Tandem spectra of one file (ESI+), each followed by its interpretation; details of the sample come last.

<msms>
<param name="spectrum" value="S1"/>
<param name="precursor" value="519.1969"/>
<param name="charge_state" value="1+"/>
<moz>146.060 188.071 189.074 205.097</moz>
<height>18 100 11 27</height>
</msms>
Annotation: No annotation. Retention 1.1 min.

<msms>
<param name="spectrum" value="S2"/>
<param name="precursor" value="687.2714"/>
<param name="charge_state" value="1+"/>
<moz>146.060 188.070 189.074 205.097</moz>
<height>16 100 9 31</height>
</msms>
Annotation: Unknown. Retention 1.1 min.

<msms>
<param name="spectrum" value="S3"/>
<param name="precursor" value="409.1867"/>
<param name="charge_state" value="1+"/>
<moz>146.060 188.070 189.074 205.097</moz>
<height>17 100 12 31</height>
<annotation>"C9H8NO+" "C11H10NO2+" "" "C11H13N2O2+"</annotation>
</msms>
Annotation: Ion formula C22H25N4O4+; adduct and structure open. Confidence 0.99. Retention 1.1 min.
Structure candidates for C11H12N2O2 [2M+H]+, most likely first: Tryptophan, NC(Cc1c[nH]c2ccccc12)C(=O)O, p=0.30; something else, p=0.70

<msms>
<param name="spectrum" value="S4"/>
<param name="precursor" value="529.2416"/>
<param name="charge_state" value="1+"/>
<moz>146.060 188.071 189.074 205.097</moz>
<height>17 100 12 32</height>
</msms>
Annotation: Unknown. Retention 1.1 min.

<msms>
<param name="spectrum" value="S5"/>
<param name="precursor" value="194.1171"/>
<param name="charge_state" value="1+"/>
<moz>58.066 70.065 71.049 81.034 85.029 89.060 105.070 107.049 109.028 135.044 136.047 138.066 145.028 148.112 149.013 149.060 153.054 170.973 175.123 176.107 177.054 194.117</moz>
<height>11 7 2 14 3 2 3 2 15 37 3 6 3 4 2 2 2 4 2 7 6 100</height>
<annotation>"C3H8N+" "C4H8N+" "C4H7O+" "C5H5O+" "C4H5O2+" "" "C8H9+ (loss of C3H7NO2)" "C7H7O+ (loss of C4H9NO)" "C6H5O2+ (loss of C5H11N)" "C8H7O2+ (loss of C3H9N)" "" "" "" "C10H14N+ (loss of CH2O2)" "" "C9H9O2+ (loss of C2H7N)" "" "" "" "C11H14NO+ (loss of H2O)" "" "C11H16NO2+ (precursor)"</annotation>
</msms>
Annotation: Ion formula C11H16NO2+; adduct and structure open. Confidence 1.00. Retention 1.1 min.
Structure candidates for C11H16NO2 [M]+, most likely first: (4-carboxyphenyl)methyl-trimethylazanium, C[N+](C)(C)Cc1ccc(C(=O)O)cc1, p=0.30; (3-carboxyphenyl)methyl-trimethylazanium, C[N+](C)(C)Cc1cccc(C(=O)O)c1, p=0.04; something else, p=0.66

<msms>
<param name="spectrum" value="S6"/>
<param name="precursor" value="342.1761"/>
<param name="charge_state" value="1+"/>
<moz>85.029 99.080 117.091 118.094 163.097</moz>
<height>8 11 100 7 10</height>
<annotation>"C4H5O2+" "C6H11O+" "C6H13O2+" "" "C7H15O4+"</annotation>
</msms>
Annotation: Likely formula C13H24O9 ([M+NH4]+, ion C13H28NO9+). Confidence 0.98. Retention 1.1 min.

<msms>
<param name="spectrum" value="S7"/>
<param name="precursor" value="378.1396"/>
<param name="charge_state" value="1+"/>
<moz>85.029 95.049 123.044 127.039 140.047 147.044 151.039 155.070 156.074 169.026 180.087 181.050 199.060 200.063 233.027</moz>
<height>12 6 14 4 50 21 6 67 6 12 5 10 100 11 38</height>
<annotation>"C4H5O2+" "C6H7O+" "C7H7O2+" "C6H7O3+" "C7H8O3+•" "C9H7O2+" "C8H7O3+" "C8H11O3+" "" "" "C6H14NO5+" "C9H9O4+" "C9H11O5+" "" ""</annotation>
</msms>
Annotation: Glucosyringic acid, COc1cc(C(=O)O)cc(OC)c1OC1OC(CO)C(O)C(O)C1O or a close isomer (C15H20O10, [M+NH4]+). Class: Tannins. Confidence 0.92. Retention 1.1 min.
Structure candidates for C15H20O10 [M+NH4]+, most likely first: Glucosyringic acid, COc1cc(C(=O)O)cc(OC)c1OC1OC(CO)C(O)C(O)C1O, p=0.39; Benzoic acid + 1O, 2MeO, O-Hex, COc1cc(C(=O)OC2OC(CO)C(O)C(O)C2O)cc(OC)c1O, p=0.12; something else, p=0.49

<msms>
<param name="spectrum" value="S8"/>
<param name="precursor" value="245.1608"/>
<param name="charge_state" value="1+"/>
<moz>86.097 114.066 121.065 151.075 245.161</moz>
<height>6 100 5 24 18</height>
<annotation>"C5H12N+" "C4H8N3O+" "C8H9O+" "" "C10H21N4O3+ (precursor)"</annotation>
</msms>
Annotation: Likely formula C10H20N4O3 ([M+H]+, ion C10H21N4O3+). Class: Carboxylic acids and derivatives. Confidence 0.94. Retention 1.2 min.
Structure candidates for C10H20N4O3 [M+H]+, most likely first: CCC(C)C(NC(=O)CN(C)C(=N)N)C(=O)O, p=0.10; CC(C)CC(NC(=O)CN(C)C(=N)N)C(=O)O, p=0.10; something else, p=0.80

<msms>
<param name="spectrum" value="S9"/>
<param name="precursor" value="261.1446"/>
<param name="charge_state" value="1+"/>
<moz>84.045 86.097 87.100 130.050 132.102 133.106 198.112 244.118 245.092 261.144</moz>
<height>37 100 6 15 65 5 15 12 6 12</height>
<annotation>"C4H6NO+" "C5H12N+" "" "C5H8NO3+" "C6H14NO2+" "" "C10H16NO3+ (loss of CH5NO2)" "C11H18NO5+ (loss of NH3)" "" "C11H21N2O5+ (precursor)"</annotation>
</msms>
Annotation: Neutral formula C11H20N2O5 ([M+H]+); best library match gamma-Glutamylleucine, SMILES C(=O)(O)C(CC(C)C)NC(=O)CCC(N)C(=O)O. No standard was run, so an isomer is possible. Retention 1.2 min.

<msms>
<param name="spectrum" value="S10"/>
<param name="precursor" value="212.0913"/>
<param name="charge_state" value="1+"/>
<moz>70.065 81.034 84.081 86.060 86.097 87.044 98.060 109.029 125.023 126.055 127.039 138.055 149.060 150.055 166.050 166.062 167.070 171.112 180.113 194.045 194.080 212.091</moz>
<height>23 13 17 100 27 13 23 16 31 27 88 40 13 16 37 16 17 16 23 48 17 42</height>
<annotation>"C4H8N+" "C5H5O+" "C5H10N+" "C4H8NO+" "" "C4H7O2+" "C5H8NO+" "C6H5O2+" "C6H5O3+ (loss of C4H9NO)" "C6H8NO2+ (loss of C4H6O2)" "C6H7O3+ (loss of C4H7NO)" "C7H8NO2+ (loss of C3H6O2)" "C9H9O2+ (loss of CH5NO2)" "C8H8NO2+ (loss of C2H6O2)" "C8H8NO3+ (loss of C2H6O)" "C9H10O3+•" "C9H11O3+ (loss of CH3NO)" "" "" "" "C10H12NO3+ (loss of H2O)" "C10H14NO4+ (precursor)"</annotation>
</msms>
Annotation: Ion formula C10H14NO4+; adduct and structure open. Confidence 1.00. Retention 1.2 min.

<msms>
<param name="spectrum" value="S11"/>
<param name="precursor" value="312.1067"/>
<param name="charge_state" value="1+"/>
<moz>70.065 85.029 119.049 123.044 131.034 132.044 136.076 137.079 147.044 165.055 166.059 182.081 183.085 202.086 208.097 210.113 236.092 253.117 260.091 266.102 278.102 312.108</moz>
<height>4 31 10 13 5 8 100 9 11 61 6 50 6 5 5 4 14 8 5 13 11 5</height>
<annotation>"" "C4H5O2+" "C8H7O+" "C7H7O2+" "C5H7O4+" "" "C8H10NO+" "" "C9H7O2+" "C9H9O3+" "" "C9H12NO3+" "" "C12H12NO2+" "" "" "" "" "" "" "" "C14H18NO7+ (precursor)"</annotation>
</msms>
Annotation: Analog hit: Glutamyltyrosine | NC(CCC(O)=NC(Cc1ccc(O)cc1)C(=O)O)C(=O)O | [M+H]+ | delta +0.9840 | +O -HN. So [M+H]+ of C14H17NO7. The link is tentative. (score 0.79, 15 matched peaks). Retention 1.2 min.

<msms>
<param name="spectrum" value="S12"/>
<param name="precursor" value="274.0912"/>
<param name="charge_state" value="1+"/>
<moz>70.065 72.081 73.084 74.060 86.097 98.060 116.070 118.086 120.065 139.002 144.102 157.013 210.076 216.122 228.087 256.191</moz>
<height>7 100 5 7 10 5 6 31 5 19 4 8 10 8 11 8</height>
<annotation>"C4H8N+" "C4H10N+" "" "C3H8NO+" "C5H12N+" "C5H8NO+" "C5H10NO2+" "C5H12NO2+" "C4H10NO3+" "" "C7H14NO2+" "C6H5O5+" "C10H12NO4+ (loss of CH2O2 + H2O)" "" "C10H14NO5+ (loss of CH2O2)" ""</annotation>
</msms>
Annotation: Likely formula C11H15NO7 ([M+H]+, ion C11H16NO7+). Confidence 0.89. Retention 1.3 min.
Structure candidates for C11H15NO7 [M+H]+, most likely first: CC(C)C(NC(=O)CC(=CC(=O)O)C(=O)O)C(=O)O (in silico), p=0.21; something else, p=0.79

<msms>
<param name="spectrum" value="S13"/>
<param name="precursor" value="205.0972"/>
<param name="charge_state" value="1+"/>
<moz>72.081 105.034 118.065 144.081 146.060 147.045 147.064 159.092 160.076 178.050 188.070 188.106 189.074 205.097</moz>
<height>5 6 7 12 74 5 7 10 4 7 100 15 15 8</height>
<annotation>"" "" "C8H8N+ (loss of C3H5NO2)" "C10H10N+ (loss of CH3NO2)" "C9H8NO+ (loss of C2H5NO)" "" "" "C10H11N2+ (loss of CH2O2)" "C10H10NO+ (loss of CH3NO)" "" "C11H10NO2+ (loss of NH3)" "" "" "C11H13N2O2+ (precursor)"</annotation>
</msms>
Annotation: Tentative: Tryptophan (C11H12N2O2, [M+H]+), NC(Cc1c[nH]c2ccccc12)C(=O)O, or a close isomer. The isomer O=C(O)CNCc1c[nH]c2ccccc12 fits about as well. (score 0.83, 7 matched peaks). Retention 1.3 min.

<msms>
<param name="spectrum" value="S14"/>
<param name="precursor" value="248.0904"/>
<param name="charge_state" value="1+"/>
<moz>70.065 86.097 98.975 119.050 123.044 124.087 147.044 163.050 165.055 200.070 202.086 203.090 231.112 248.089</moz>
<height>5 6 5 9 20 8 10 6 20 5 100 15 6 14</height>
<annotation>"C4H8N+" "" "" "C8H7O+" "C7H7O2+" "" "C9H7O2+" "" "C9H9O3+ (loss of C4H5NO)" "C12H10NO2+ (loss of CH4O2)" "C12H12NO2+ (loss of CH2O2)" "" "" "C13H14NO4+ (precursor)"</annotation>
</msms>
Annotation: Likely formula C13H13NO4 ([M+H]+, ion C13H14NO4+). Confidence 0.83. Retention 1.3 min.
Structure candidates for C13H13NO4 [M+H]+, most likely first: 2-(but-2-ynoylamino)-3-(4-hydroxyphenyl)propanoic acid, CC#CC(=O)NC(Cc1ccc(O)cc1)C(=O)O, p=0.40; something else, p=0.60

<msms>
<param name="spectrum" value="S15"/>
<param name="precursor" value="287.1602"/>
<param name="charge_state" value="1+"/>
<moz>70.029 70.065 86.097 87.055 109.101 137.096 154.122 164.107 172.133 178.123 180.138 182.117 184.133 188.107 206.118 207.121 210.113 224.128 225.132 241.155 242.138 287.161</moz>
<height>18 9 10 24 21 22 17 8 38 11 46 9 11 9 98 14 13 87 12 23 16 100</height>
<annotation>"C3H4NO+" "C4H8N+" "C5H12N+" "C3H7N2O+" "C8H13+" "C9H13O+" "C9H16NO+" "C10H14NO+" "C9H18NO2+" "C11H16NO+" "C11H18NO+" "C10H16NO2+" "C10H18NO2+" "C12H14NO+ (loss of CH9NO4)" "C12H16NO2+ (loss of CH7NO3)" "" "C11H16NO3+ (loss of C2H7NO2)" "C12H18NO3+ (loss of CH5NO2)" "" "C12H21N2O3+ (loss of CH2O2)" "C12H20NO4+ (loss of CH3NO)" "C13H23N2O5+ (precursor)"</annotation>
</msms>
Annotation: Likely formula C13H22N2O5 ([M+H]+, ion C13H23N2O5+). Confidence 0.77. Retention 1.3 min.

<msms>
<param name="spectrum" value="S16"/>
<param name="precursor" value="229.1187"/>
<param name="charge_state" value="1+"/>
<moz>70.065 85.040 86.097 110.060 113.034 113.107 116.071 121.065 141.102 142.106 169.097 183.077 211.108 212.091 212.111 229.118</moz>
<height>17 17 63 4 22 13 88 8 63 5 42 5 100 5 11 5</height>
<annotation>"C4H8N+" "C3H5N2O+" "C5H12N+" "C6H8NO+" "C4H5N2O2+" "C6H13N2+" "C5H10NO2+" "C8H9O+" "C7H13N2O+ (loss of C3H4O3)" "" "C8H13N2O2+ (loss of C2H4O2)" "C8H11N2O3+ (loss of C2H6O)" "C10H15N2O3+ (loss of H2O)" "C10H14NO4+ (loss of NH3)" "" "C10H17N2O4+ (precursor)"</annotation>
</msms>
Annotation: Likely formula C10H16N2O4 ([M+H]+, ion C10H17N2O4+). Confidence 0.96. Retention 1.3 min.
Structure candidates for C10H16N2O4 [M+H]+, most likely first: CC(C)CC1NC(=O)C(CC(=O)O)NC1=O, p=0.17; 2-(5-butan-2-yl-3,6-dioxopiperazin-2-yl)acetic acid, CCC(C)C1NC(=O)C(CC(=O)O)NC1=O (in silico), p=0.04; something else, p=0.79

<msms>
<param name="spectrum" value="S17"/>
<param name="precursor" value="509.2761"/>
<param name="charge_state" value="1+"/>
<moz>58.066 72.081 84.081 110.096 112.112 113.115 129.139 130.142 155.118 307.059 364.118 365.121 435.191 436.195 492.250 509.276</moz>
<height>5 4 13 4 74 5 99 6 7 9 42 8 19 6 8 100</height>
<annotation>"C3H8N+" "C4H10N+" "C5H10N+" "C7H12N+" "C7H14N+" "" "C7H17N2+" "" "C8H15N2O+" "C18H11O5+" "C21H18NO5+" "" "C25H27N2O5+ (loss of C3H10N2)" "" "C28H34N3O5+ (loss of NH3)" "C28H37N4O5+ (precursor)"</annotation>
</msms>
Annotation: Likely formula C28H36N4O5 ([M+H]+, ion C28H37N4O5+). Confidence 0.97. Retention 1.4 min.

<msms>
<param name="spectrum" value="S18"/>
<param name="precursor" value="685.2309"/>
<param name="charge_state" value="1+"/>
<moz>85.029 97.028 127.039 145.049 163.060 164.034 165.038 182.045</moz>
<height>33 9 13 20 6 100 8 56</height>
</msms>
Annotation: Not annotated. Retention 1.4 min.

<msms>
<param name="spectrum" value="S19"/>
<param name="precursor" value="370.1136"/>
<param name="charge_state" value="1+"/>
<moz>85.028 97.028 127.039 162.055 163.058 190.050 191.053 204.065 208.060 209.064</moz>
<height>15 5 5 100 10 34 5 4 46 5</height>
<annotation>"C4H5O2+" "C5H5O2+" "C6H7O3+" "C9H8NO2+" "" "C10H8NO3+" "" "C11H10NO3+" "C10H10NO4+" ""</annotation>
</msms>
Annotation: Likely formula C16H19NO9 ([M+H]+, ion C16H20NO9+). Confidence 1.00. Retention 1.4 min.
Structure candidates for C16H19NO9 [M+H]+, most likely first: 7-hydroxy-2-oxindole-3-acetic acid beta-glucoside, O=C(O)CC1C(=O)Nc2c(OC3OC(CO)C(O)C(O)C3O)cccc21, p=0.15; something else, p=0.85

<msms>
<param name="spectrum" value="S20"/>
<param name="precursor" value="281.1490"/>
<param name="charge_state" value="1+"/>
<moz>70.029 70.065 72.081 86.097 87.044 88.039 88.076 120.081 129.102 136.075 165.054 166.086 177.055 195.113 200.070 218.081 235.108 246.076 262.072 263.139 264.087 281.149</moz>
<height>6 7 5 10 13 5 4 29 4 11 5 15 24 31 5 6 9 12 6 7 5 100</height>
<annotation>"C3H4NO+" "C4H8N+" "C4H10N+" "C5H12N+" "C4H7O2+" "C3H6NO2+" "C4H10NO+" "C8H10N+" "C6H13N2O+" "C8H10NO+" "C9H9O3+" "C9H12NO2+" "C10H9O3+" "C10H15N2O2+ (loss of C4H6O2)" "C12H10NO2+ (loss of C2H11NO2)" "C12H12NO3+ (loss of C2H9NO)" "C12H15N2O3+ (loss of C2H6O)" "" "" "C14H19N2O3+ (loss of H2O)" "" "C14H21N2O4+ (precursor)"</annotation>
</msms>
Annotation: Ion formula probably C14H21N2O4+. Confidence 0.53. Retention 1.4 min.

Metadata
Sample origin: Mus musculus
Instrument: Q Exactive
Preparation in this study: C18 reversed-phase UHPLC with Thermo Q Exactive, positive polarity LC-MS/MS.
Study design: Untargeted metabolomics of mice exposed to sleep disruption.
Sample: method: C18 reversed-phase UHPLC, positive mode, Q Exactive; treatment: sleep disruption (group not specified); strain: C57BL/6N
Dataset: ONR MouseStudy
